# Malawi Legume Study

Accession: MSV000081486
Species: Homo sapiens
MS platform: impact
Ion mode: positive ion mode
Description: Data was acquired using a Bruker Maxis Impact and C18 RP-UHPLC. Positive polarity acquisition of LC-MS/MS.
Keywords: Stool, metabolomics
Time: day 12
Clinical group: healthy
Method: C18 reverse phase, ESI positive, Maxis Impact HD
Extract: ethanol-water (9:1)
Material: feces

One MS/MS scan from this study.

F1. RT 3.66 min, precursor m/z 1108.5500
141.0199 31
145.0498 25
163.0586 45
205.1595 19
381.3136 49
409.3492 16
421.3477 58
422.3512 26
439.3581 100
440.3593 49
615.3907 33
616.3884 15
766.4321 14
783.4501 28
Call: The ion is C52H86NO24+. Estimated probability 0.92.
Peak formulas, by exact mass: 783.4501 C41H67O14+; 766.4321 C40H64NO13+; 439.3581 C30H47O2+; 421.3477 C30H45O+; 409.3492 C29H45O+; 381.3136 C27H41O+; 205.1595 C14H21O+; 145.0498 C6H9O4+
